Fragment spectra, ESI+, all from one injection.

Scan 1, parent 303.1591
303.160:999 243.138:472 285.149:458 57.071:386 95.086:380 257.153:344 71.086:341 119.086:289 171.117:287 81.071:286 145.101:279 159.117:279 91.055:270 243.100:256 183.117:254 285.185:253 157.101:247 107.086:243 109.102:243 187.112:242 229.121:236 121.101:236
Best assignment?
Ion formula C18H23O4+; adduct and structure open. (p = 0.99). Eluted at 563 s.
Peaks:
- 57.071 C4H9+
- 71.086 C5H11+
- 81.071 C6H9+
- 91.055 C7H7+
- 95.086 C7H11+
- 107.086 C8H11+ (loss of C10H12O4)
- 109.102 C8H13+ (loss of C10H10O4)
- 119.086 C9H11+ (loss of C9H12O4)
- 145.101 C11H13+ (loss of C7H10O4)
- 157.101 C12H13+ (loss of C6H10O4)
- 159.117 C12H15+ (loss of C6H8O4)
- 171.117 C13H15+ (loss of C5H8O4)
- 183.117 C14H15+ (loss of C4H8O4)
- 187.112 C13H15O+ (loss of C5H8O3)
- 243.138 C16H19O2+ (loss of C2H4O2)
- 285.149 C18H21O3+ (loss of H2O)
- 303.160 precursor

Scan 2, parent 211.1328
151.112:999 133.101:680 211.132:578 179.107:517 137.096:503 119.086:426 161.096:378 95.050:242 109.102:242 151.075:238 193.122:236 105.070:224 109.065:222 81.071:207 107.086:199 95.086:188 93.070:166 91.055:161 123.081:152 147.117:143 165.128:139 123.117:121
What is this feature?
Best formula C12H18O3 as [M+H]+; not identified further. Eluted at 564 s.
Peaks:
- 81.071 C6H9+ (loss of C6H10O3)
- 91.055 C7H7+ (loss of C5H12O3)
- 93.070 C7H9+ (loss of C5H10O3)
- 95.050 C6H7O+ (loss of C6H12O2)
- 95.086 C7H11+ (loss of C5H8O3)
- 105.070 C8H9+ (loss of C4H10O3)
- 107.086 C8H11+ (loss of C4H8O3)
- 109.065 C7H9O+ (loss of C5H10O2)
- 109.102 C8H13+ (loss of C4H6O3)
- 119.086 C9H11+ (loss of C3H8O3)
- 123.117 C9H15+ (loss of C3H4O3)
- 137.096 C9H13O+ (loss of C3H6O2)
- 147.117 C11H15+ (loss of CH2O2 + H2O)
- 151.075 C9H11O2+ (loss of C3H8O)
- 151.112 C10H15O+ (loss of C2H4O2)
- 161.096 C11H13O+ (loss of CH6O2)
- 165.128 C11H17O+ (loss of CH2O2)
- 179.107 C11H15O2+ (loss of CH4O)
- 193.122 C12H17O2+ (loss of H2O)
- 211.132 precursor

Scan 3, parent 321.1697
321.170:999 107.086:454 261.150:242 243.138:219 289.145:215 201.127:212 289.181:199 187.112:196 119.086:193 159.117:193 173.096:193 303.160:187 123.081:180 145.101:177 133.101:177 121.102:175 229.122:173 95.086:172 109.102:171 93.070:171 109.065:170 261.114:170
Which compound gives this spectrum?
C18H25O5+; most likely C18H24O5 as [M+H]+. No structure assigned. (p = 0.85). Eluted at 566 s.
Peaks:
- 93.070 C7H9+
- 95.086 C7H11+
- 107.086 C8H11+
- 109.065 C7H9O+
- 109.102 C8H13+
- 119.086 C9H11+
- 145.101 C11H13+ (loss of C7H12O5)
- 159.117 C12H15+ (loss of C6H10O5)
- 173.096 C12H13O+ (loss of C6H12O4)
- 187.112 C13H15O+ (loss of C5H10O4)
- 201.127 C14H17O+ (loss of C4H8O4)
- 229.122 C15H17O2+ (loss of C3H8O3)
- 243.138 C16H19O2+ (loss of C2H6O3)
- 261.114 C15H17O4+ (loss of C3H8O)
- 261.150 C16H21O3+ (loss of C2H4O2)
- 289.145 C17H21O4+ (loss of CH4O)
- 303.160 C18H23O4+ (loss of H2O)
- 321.170 precursor

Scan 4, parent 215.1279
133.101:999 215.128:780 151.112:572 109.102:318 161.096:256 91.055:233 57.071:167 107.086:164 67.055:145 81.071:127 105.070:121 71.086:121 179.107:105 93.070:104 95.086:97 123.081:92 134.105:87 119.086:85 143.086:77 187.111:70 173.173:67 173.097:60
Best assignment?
Ion formula C11H19O4+; adduct and structure open. (p = 1.00). Eluted at 567 s.
Peaks:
- 57.071 C4H9+ (loss of C7H10O4)
- 67.055 C5H7+ (loss of C6H12O4)
- 71.086 C5H11+ (loss of C6H8O4)
- 81.071 C6H9+ (loss of C5H10O4)
- 91.055 C7H7+ (loss of C4H12O4)
- 93.070 C7H9+ (loss of C4H10O4)
- 95.086 C7H11+ (loss of C4H8O4)
- 105.070 C8H9+ (loss of C3H10O4)
- 107.086 C8H11+ (loss of C3H8O4)
- 109.102 C8H13+ (loss of C3H6O4)
- 119.086 C9H11+ (loss of C2H8O4)
- 143.086 C11H11+ (loss of H8O4)
- 151.112 C10H15O+ (loss of CH2O2 + H2O)
- 161.096 C11H13O+ (loss of 3 H2O)
- 179.107 C11H15O2+ (loss of 2 H2O)
- 215.128 precursor

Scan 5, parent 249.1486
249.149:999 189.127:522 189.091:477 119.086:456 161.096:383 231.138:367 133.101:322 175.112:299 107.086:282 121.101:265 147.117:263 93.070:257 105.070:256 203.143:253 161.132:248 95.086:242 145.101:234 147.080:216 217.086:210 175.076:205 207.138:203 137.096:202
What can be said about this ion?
Ion formula C15H21O3+; adduct and structure open. (p = 1.00). Eluted at 567 s.
Peaks:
- 93.070 C7H9+ (loss of C8H12O3)
- 95.086 C7H11+ (loss of C8H10O3)
- 105.070 C8H9+ (loss of C7H12O3)
- 107.086 C8H11+ (loss of C7H10O3)
- 119.086 C9H11+ (loss of C6H10O3)
- 137.096 C9H13O+ (loss of C6H8O2)
- 145.101 C11H13+ (loss of C4H8O3)
- 147.080 C10H11O+ (loss of C5H10O2)
- 147.117 C11H15+ (loss of C4H6O3)
- 161.096 C11H13O+ (loss of C4H8O2)
- 161.132 C12H17+ (loss of C3H4O3)
- 175.076 C11H11O2+ (loss of C4H10O)
- 175.112 C12H15O+ (loss of C3H6O2)
- 189.091 C12H13O2+ (loss of C3H8O)
- 189.127 C13H17O+ (loss of C2H4O2)
- 203.143 C14H19O+ (loss of CH2O2)
- 207.138 C13H19O2+ (loss of C2H2O)
- 231.138 C15H19O2+ (loss of H2O)
- 249.149 precursor

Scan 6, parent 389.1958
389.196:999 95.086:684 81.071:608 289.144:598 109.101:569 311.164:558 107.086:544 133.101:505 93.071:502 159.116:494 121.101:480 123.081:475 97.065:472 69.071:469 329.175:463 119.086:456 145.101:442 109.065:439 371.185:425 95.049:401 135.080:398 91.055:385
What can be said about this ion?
Ion formula C22H29O6+; adduct and structure open. (p = 1.00). Eluted at 568 s.
Peaks:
- 69.071 C5H9+
- 81.071 C6H9+
- 91.055 C7H7+
- 93.071 C7H9+
- 95.049 C6H7O+
- 95.086 C7H11+
- 97.065 C6H9O+
- 107.086 C8H11+
- 109.065 C7H9O+
- 109.101 C8H13+
- 119.086 C9H11+
- 135.080 C9H11O+
- 145.101 C11H13+
- 289.144 C17H21O4+ (loss of C5H8O2)
- 311.164 C20H23O3+ (loss of C2H6O3)
- 329.175 C20H25O4+ (loss of C2H4O2)
- 371.185 C22H27O5+ (loss of H2O)
- 389.196 precursor

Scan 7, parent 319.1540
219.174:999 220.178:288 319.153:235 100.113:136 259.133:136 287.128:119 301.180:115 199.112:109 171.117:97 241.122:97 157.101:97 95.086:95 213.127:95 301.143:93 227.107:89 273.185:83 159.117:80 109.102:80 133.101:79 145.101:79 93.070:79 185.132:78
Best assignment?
Ion formula C18H23O5+; adduct and structure open. (p = 0.98). Eluted at 569 s.
Peaks:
- 93.070 C7H9+
- 95.086 C7H11+
- 109.102 C8H13+
- 145.101 C11H13+ (loss of C7H10O5)
- 157.101 C12H13+ (loss of C6H10O5)
- 159.117 C12H15+ (loss of C6H8O5)
- 171.117 C13H15+ (loss of C5H8O5)
- 185.132 C14H17+ (loss of C4H6O5)
- 199.112 C14H15O+ (loss of C4H8O4)
- 213.127 C15H17O+ (loss of C3H6O4)
- 219.174 C15H23O+ (loss of C3O4)
- 227.107 C15H15O2+ (loss of C3H8O3)
- 259.133 C16H19O3+ (loss of C2H4O2)
- 287.128 C17H19O4+ (loss of CH4O)
- 319.153 precursor

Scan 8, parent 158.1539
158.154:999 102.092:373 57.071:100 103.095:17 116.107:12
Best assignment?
C9H20NO+; most likely C9H19NO as [M+H]+. No structure assigned. (p = 0.98). Eluted at 569 s.
Peaks:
- 57.071 C4H9+ (loss of C5H11NO)
- 102.092 C5H12NO+ (loss of C4H8)
- 158.154 precursor

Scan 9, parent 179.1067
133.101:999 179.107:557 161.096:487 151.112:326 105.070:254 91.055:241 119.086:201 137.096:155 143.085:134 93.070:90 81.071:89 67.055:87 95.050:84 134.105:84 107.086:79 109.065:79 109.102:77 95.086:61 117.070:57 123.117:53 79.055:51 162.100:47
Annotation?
Ion formula C11H15O2+; adduct and structure open. (p = 1.00). Eluted at 570 s.
Peaks:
- 67.055 C5H7+ (loss of C6H8O2)
- 79.055 C6H7+ (loss of C5H8O2)
- 81.071 C6H9+ (loss of C5H6O2)
- 91.055 C7H7+ (loss of C4H8O2)
- 93.070 C7H9+ (loss of C4H6O2)
- 95.050 C6H7O+ (loss of C5H8O)
- 95.086 C7H11+ (loss of C4H4O2)
- 105.070 C8H9+ (loss of C3H6O2)
- 107.086 C8H11+ (loss of C3H4O2)
- 109.065 C7H9O+ (loss of C4H6O)
- 109.102 C8H13+ (loss of C3H2O2)
- 117.070 C9H9+ (loss of C2H6O2)
- 119.086 C9H11+ (loss of C2H4O2)
- 123.117 C9H15+ (loss of C2O2)
- 137.096 C9H13O+ (loss of C2H2O)
- 143.085 C11H11+ (loss of 2 H2O)
- 151.112 C10H15O+ (loss of CO)
- 161.096 C11H13O+ (loss of H2O)
- 179.107 precursor

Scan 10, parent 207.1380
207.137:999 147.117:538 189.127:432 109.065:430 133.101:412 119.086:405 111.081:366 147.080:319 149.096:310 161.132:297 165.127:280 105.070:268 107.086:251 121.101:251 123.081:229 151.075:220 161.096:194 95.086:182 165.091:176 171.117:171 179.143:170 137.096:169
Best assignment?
Ion formula C13H19O2+; adduct and structure open. (p = 1.00). Eluted at 571 s.
Peaks:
- 95.086 C7H11+ (loss of C6H8O2)
- 105.070 C8H9+ (loss of C5H10O2)
- 107.086 C8H11+ (loss of C5H8O2)
- 109.065 C7H9O+ (loss of C6H10O)
- 111.081 C7H11O+ (loss of C6H8O)
- 119.086 C9H11+ (loss of C4H8O2)
- 137.096 C9H13O+ (loss of C4H6O)
- 147.080 C10H11O+ (loss of C3H8O)
- 147.117 C11H15+ (loss of C2H4O2)
- 149.096 C10H13O+ (loss of C3H6O)
- 151.075 C9H11O2+ (loss of C4H8)
- 161.096 C11H13O+ (loss of C2H6O)
- 161.132 C12H17+ (loss of CH2O2)
- 165.091 C10H13O2+ (loss of C3H6)
- 165.127 C11H17O+ (loss of C2H2O)
- 171.117 C13H15+ (loss of 2 H2O)
- 179.143 C12H19O+ (loss of CO)
- 189.127 C13H17O+ (loss of H2O)
- 207.137 precursor

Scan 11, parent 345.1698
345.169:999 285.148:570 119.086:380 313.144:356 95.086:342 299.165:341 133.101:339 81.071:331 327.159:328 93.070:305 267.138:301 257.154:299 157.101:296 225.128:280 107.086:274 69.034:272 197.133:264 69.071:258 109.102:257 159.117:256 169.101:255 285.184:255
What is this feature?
Ion formula C20H25O5+; adduct and structure open. (p = 0.99). Eluted at 571 s.
Peaks:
- 69.034 C4H5O+
- 69.071 C5H9+
- 81.071 C6H9+
- 93.070 C7H9+
- 95.086 C7H11+
- 107.086 C8H11+
- 109.102 C8H13+
- 119.086 C9H11+
- 157.101 C12H13+ (loss of C8H12O5)
- 159.117 C12H15+ (loss of C8H10O5)
- 169.101 C13H13+ (loss of C7H12O5)
- 197.133 C15H17+ (loss of C5H8O5)
- 225.128 C16H17O+ (loss of C4H8O4)
- 257.154 C17H21O2+ (loss of C3H4O3)
- 267.138 C18H19O2+ (loss of C2H6O3)
- 285.148 C18H21O3+ (loss of C2H4O2)
- 299.165 C19H23O3+ (loss of CH2O2)
- 313.144 C19H21O4+ (loss of CH4O)
- 345.169 precursor

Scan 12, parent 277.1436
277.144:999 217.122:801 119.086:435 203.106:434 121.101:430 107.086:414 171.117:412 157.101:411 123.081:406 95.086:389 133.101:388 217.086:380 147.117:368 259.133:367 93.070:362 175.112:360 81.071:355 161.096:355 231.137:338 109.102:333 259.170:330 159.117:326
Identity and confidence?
Ion formula C16H21O4+; adduct and structure open. (p = 1.00). Eluted at 573 s.
Peaks:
- 81.071 C6H9+ (loss of C10H12O4)
- 93.070 C7H9+ (loss of C9H12O4)
- 95.086 C7H11+ (loss of C9H10O4)
- 107.086 C8H11+ (loss of C8H10O4)
- 109.102 C8H13+ (loss of C8H8O4)
- 119.086 C9H11+ (loss of C7H10O4)
- 147.117 C11H15+ (loss of C5H6O4)
- 157.101 C12H13+ (loss of C4H8O4)
- 159.117 C12H15+ (loss of C4H6O4)
- 161.096 C11H13O+ (loss of C5H8O3)
- 171.117 C13H15+ (loss of C3H6O4)
- 175.112 C12H15O+ (loss of C4H6O3)
- 203.106 C13H15O2+ (loss of C3H6O2)
- 217.086 C13H13O3+ (loss of C3H8O)
- 217.122 C14H17O2+ (loss of C2H4O2)
- 259.133 C16H19O3+ (loss of H2O)
- 277.144 precursor

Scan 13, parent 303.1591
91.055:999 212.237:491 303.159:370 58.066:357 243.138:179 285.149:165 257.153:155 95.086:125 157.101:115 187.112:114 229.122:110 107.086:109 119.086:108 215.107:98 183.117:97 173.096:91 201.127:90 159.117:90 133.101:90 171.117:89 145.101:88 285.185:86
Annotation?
Ion formula C18H23O4+; adduct and structure open. (p = 1.00). Eluted at 574 s.
Peaks:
- 91.055 C7H7+
- 95.086 C7H11+
- 107.086 C8H11+ (loss of C10H12O4)
- 119.086 C9H11+ (loss of C9H12O4)
- 145.101 C11H13+ (loss of C7H10O4)
- 157.101 C12H13+ (loss of C6H10O4)
- 159.117 C12H15+ (loss of C6H8O4)
- 171.117 C13H15+ (loss of C5H8O4)
- 173.096 C12H13O+ (loss of C6H10O3)
- 183.117 C14H15+ (loss of C4H8O4)
- 187.112 C13H15O+ (loss of C5H8O3)
- 201.127 C14H17O+ (loss of C4H6O3)
- 215.107 C14H15O2+ (loss of C4H8O2)
- 285.149 C18H21O3+ (loss of H2O)
- 303.159 precursor

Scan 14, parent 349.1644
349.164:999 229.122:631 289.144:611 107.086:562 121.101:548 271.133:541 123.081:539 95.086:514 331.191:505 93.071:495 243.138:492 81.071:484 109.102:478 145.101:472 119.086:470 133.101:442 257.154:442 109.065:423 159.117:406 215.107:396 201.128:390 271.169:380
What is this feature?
Ion formula C19H25O6+; adduct and structure open. (p = 1.00). Eluted at 574 s.
Peaks:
- 81.071 C6H9+
- 93.071 C7H9+
- 95.086 C7H11+
- 107.086 C8H11+
- 109.065 C7H9O+
- 109.102 C8H13+
- 119.086 C9H11+
- 145.101 C11H13+
- 159.117 C12H15+ (loss of C7H10O6)
- 201.128 C14H17O+ (loss of C5H8O5)
- 215.107 C14H15O2+ (loss of C5H10O4)
- 229.122 C15H17O2+ (loss of C4H8O4)
- 243.138 C16H19O2+ (loss of C3H6O4)
- 257.154 C17H21O2+ (loss of C2H4O4)
- 271.133 C17H19O3+ (loss of C2H6O3)
- 271.169 C18H23O2+ (loss of CH2O4)
- 289.144 C17H21O4+ (loss of C2H4O2)
- 349.164 precursor

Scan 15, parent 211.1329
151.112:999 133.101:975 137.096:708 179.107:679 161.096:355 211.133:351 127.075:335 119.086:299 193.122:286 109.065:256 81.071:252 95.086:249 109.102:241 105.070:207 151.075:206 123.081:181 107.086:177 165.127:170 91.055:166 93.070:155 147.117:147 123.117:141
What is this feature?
Ion formula C12H19O3+; adduct and structure open. (p = 1.00). Eluted at 575 s.
Peaks:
- 81.071 C6H9+ (loss of C6H10O3)
- 91.055 C7H7+ (loss of C5H12O3)
- 93.070 C7H9+ (loss of C5H10O3)
- 95.086 C7H11+ (loss of C5H8O3)
- 105.070 C8H9+ (loss of C4H10O3)
- 107.086 C8H11+ (loss of C4H8O3)
- 109.065 C7H9O+ (loss of C5H10O2)
- 109.102 C8H13+ (loss of C4H6O3)
- 119.086 C9H11+ (loss of C3H8O3)
- 123.117 C9H15+ (loss of C3H4O3)
- 127.075 C7H11O2+ (loss of C5H8O)
- 137.096 C9H13O+ (loss of C3H6O2)
- 147.117 C11H15+ (loss of CH2O2 + H2O)
- 151.075 C9H11O2+ (loss of C3H8O)
- 151.112 C10H15O+ (loss of C2H4O2)
- 161.096 C11H13O+ (loss of CH6O2)
- 165.127 C11H17O+ (loss of CH2O2)
- 179.107 C11H15O2+ (loss of CH4O)
- 193.122 C12H17O2+ (loss of H2O)
- 211.133 precursor

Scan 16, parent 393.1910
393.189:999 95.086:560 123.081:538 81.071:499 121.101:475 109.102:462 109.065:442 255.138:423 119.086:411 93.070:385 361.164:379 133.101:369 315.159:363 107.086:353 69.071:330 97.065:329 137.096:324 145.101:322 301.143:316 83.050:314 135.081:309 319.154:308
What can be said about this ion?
No annotation. Eluted at 575 s.

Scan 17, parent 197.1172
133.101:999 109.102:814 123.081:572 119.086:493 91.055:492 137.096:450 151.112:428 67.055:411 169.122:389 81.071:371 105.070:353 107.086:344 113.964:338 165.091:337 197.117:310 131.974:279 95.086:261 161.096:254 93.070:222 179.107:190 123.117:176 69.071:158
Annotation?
Ion formula C11H17O3+; adduct and structure open. (p = 1.00). Eluted at 576 s.
Peaks:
- 67.055 C5H7+ (loss of C6H10O3)
- 69.071 C5H9+ (loss of C6H8O3)
- 81.071 C6H9+ (loss of C5H8O3)
- 91.055 C7H7+ (loss of C4H10O3)
- 93.070 C7H9+ (loss of C4H8O3)
- 95.086 C7H11+ (loss of C4H6O3)
- 105.070 C8H9+ (loss of C3H8O3)
- 107.086 C8H11+ (loss of C3H6O3)
- 109.102 C8H13+ (loss of C3H4O3)
- 119.086 C9H11+ (loss of C2H6O3)
- 123.117 C9H15+ (loss of C2H2O3)
- 137.096 C9H13O+ (loss of C2H4O2)
- 151.112 C10H15O+ (loss of CH2O2)
- 161.096 C11H13O+ (loss of 2 H2O)
- 165.091 C10H13O2+ (loss of CH4O)
- 169.122 C10H17O2+ (loss of CO)
- 179.107 C11H15O2+ (loss of H2O)
- 197.117 precursor

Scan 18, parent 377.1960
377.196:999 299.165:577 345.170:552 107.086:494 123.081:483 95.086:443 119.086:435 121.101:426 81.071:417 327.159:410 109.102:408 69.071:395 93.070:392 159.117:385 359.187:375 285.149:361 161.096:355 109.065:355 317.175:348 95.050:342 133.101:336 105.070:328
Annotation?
C21H29O6+; most likely C21H28O6 as [M+H]+. No structure assigned. (p = 0.81). Eluted at 576 s.
Peaks:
- 69.071 C5H9+
- 81.071 C6H9+
- 93.070 C7H9+
- 95.050 C6H7O+
- 95.086 C7H11+
- 105.070 C8H9+
- 107.086 C8H11+
- 109.065 C7H9O+
- 109.102 C8H13+
- 119.086 C9H11+
- 159.117 C12H15+
- 161.096 C11H13O+
- 285.149 C18H21O3+ (loss of C3H8O3)
- 299.165 C19H23O3+ (loss of C2H6O3)
- 317.175 C19H25O4+ (loss of C2H4O2)
- 345.170 C20H25O5+ (loss of CH4O)
- 359.187 C21H27O5+ (loss of H2O)
- 377.196 precursor

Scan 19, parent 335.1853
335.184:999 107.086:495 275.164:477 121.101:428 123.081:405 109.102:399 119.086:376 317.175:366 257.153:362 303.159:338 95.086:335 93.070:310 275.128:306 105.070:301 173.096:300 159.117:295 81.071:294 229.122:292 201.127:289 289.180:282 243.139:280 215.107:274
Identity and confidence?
Ion formula C19H27O5+; adduct and structure open. (p = 1.00). Eluted at 576 s.
Peaks:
- 81.071 C6H9+
- 93.070 C7H9+
- 95.086 C7H11+
- 105.070 C8H9+
- 107.086 C8H11+
- 109.102 C8H13+
- 119.086 C9H11+
- 159.117 C12H15+ (loss of C7H12O5)
- 173.096 C12H13O+ (loss of C7H14O4)
- 201.127 C14H17O+ (loss of C5H10O4)
- 215.107 C14H15O2+ (loss of C5H12O3)
- 229.122 C15H17O2+ (loss of C4H10O3)
- 243.139 C16H19O2+ (loss of C3H8O3)
- 275.128 C16H19O4+ (loss of C3H8O)
- 289.180 C18H25O3+ (loss of CH2O2)
- 303.159 C18H23O4+ (loss of CH4O)
- 317.175 C19H25O4+ (loss of H2O)
- 335.184 precursor

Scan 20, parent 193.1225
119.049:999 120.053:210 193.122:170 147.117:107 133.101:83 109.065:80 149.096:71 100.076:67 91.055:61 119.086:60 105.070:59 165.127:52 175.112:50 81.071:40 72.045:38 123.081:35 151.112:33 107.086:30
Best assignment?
Ion formula C12H17O2+; adduct and structure open. (p = 1.00). Eluted at 577 s.
Peaks:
- 91.055 C7H7+ (loss of C5H10O2)
- 105.070 C8H9+ (loss of C4H8O2)
- 109.065 C7H9O+ (loss of C5H8O)
- 119.049 C8H7O+ (loss of C4H10O)
- 119.086 C9H11+ (loss of C3H6O2)
- 147.117 C11H15+ (loss of CH2O2)
- 149.096 C10H13O+ (loss of C2H4O)
- 165.127 C11H17O+ (loss of CO)
- 175.112 C12H15O+ (loss of H2O)
- 193.122 precursor

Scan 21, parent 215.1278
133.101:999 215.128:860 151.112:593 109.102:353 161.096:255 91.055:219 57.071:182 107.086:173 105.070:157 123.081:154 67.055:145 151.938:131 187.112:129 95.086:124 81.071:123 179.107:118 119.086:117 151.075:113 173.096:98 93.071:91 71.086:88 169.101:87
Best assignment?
Ion formula C11H19O4+; adduct and structure open. (p = 1.00). Eluted at 578 s.
Peaks:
- 57.071 C4H9+ (loss of C7H10O4)
- 67.055 C5H7+ (loss of C6H12O4)
- 71.086 C5H11+ (loss of C6H8O4)
- 81.071 C6H9+ (loss of C5H10O4)
- 91.055 C7H7+ (loss of C4H12O4)
- 93.071 C7H9+ (loss of C4H10O4)
- 95.086 C7H11+ (loss of C4H8O4)
- 105.070 C8H9+ (loss of C3H10O4)
- 107.086 C8H11+ (loss of C3H8O4)
- 109.102 C8H13+ (loss of C3H6O4)
- 119.086 C9H11+ (loss of C2H8O4)
- 151.075 C9H11O2+ (loss of C2H8O2)
- 151.112 C10H15O+ (loss of CH2O2 + H2O)
- 161.096 C11H13O+ (loss of 3 H2O)
- 179.107 C11H15O2+ (loss of 2 H2O)
- 215.128 precursor

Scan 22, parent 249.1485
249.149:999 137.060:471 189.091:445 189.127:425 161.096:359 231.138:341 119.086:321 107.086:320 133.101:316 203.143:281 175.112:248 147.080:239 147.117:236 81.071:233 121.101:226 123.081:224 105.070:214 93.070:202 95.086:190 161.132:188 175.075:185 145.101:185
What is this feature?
C15H21O3+; most likely C15H20O3 as [M+H]+. No structure assigned. (p = 0.78). Eluted at 578 s.
Peaks:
- 81.071 C6H9+ (loss of C9H12O3)
- 93.070 C7H9+ (loss of C8H12O3)
- 95.086 C7H11+ (loss of C8H10O3)
- 105.070 C8H9+ (loss of C7H12O3)
- 107.086 C8H11+ (loss of C7H10O3)
- 119.086 C9H11+ (loss of C6H10O3)
- 137.060 C8H9O2+ (loss of C7H12O)
- 145.101 C11H13+ (loss of C4H8O3)
- 147.080 C10H11O+ (loss of C5H10O2)
- 147.117 C11H15+ (loss of C4H6O3)
- 161.096 C11H13O+ (loss of C4H8O2)
- 161.132 C12H17+ (loss of C3H4O3)
- 175.075 C11H11O2+ (loss of C4H10O)
- 175.112 C12H15O+ (loss of C3H6O2)
- 189.091 C12H13O2+ (loss of C3H8O)
- 189.127 C13H17O+ (loss of C2H4O2)
- 203.143 C14H19O+ (loss of CH2O2)
- 249.149 precursor

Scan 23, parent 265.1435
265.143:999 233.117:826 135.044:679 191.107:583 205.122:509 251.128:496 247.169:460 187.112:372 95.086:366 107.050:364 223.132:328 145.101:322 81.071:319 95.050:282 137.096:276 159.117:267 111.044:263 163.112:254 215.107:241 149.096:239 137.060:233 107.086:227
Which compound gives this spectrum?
Ion formula C15H21O4+; adduct and structure open. (p = 1.00). Eluted at 579 s.
Peaks:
- 81.071 C6H9+ (loss of C9H12O4)
- 95.050 C6H7O+ (loss of C9H14O3)
- 95.086 C7H11+ (loss of C8H10O4)
- 107.050 C7H7O+ (loss of C8H14O3)
- 107.086 C8H11+ (loss of C7H10O4)
- 111.044 C6H7O2+ (loss of C9H14O2)
- 135.044 C8H7O2+ (loss of C7H14O2)
- 137.060 C8H9O2+ (loss of C7H12O2)
- 137.096 C9H13O+ (loss of C6H8O3)
- 145.101 C11H13+ (loss of C4H8O4)
- 149.096 C10H13O+ (loss of C5H8O3)
- 159.117 C12H15+ (loss of C3H6O4)
- 163.112 C11H15O+ (loss of C4H6O3)
- 187.112 C13H15O+ (loss of C2H6O3)
- 191.107 C12H15O2+ (loss of C3H6O2)
- 205.122 C13H17O2+ (loss of C2H4O2)
- 215.107 C14H15O2+ (loss of CH6O2)
- 233.117 C14H17O3+ (loss of CH4O)
- 251.128 C14H19O4+ (loss of CH2)
- 265.143 precursor

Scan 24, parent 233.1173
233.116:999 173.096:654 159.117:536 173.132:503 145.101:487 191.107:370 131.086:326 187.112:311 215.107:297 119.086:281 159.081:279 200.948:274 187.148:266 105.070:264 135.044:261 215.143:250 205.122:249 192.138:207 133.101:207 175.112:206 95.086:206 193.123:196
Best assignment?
No annotation. Eluted at 579 s.

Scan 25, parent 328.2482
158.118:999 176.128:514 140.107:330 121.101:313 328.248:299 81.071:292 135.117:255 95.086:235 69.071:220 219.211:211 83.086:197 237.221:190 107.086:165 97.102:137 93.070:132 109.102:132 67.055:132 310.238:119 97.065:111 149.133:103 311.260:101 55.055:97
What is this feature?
C18H34NO4+; most likely C18H33NO4 as [M+H]+. No structure assigned. (p = 0.78). Eluted at 580 s.
Peaks:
- 55.055 C4H7+
- 67.055 C5H7+
- 69.071 C5H9+
- 81.071 C6H9+
- 83.086 C6H11+
- 93.070 C7H9+
- 95.086 C7H11+
- 97.065 C6H9O+
- 97.102 C7H13+
- 107.086 C8H11+
- 109.102 C8H13+
- 135.117 C10H15+ (loss of C8H19NO4)
- 140.107 C8H14NO+ (loss of C10H20O3)
- 149.133 C11H17+ (loss of C7H17NO4)
- 158.118 C8H16NO2+ (loss of C10H18O2)
- 176.128 C8H18NO3+ (loss of C10H16O)
- 219.211 C16H27+ (loss of C2H7NO4)
- 237.221 C16H29O+ (loss of C2H5NO3)
- 310.238 C18H32NO3+ (loss of H2O)
- 328.248 precursor

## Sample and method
Listed for the study as a whole: Synechococcus, environmental samples
Acquired on: Q Exactive
Method: Pos mode, MS2
Study: Dissolved organic matter and algal extract Interlab Study 2021
Repository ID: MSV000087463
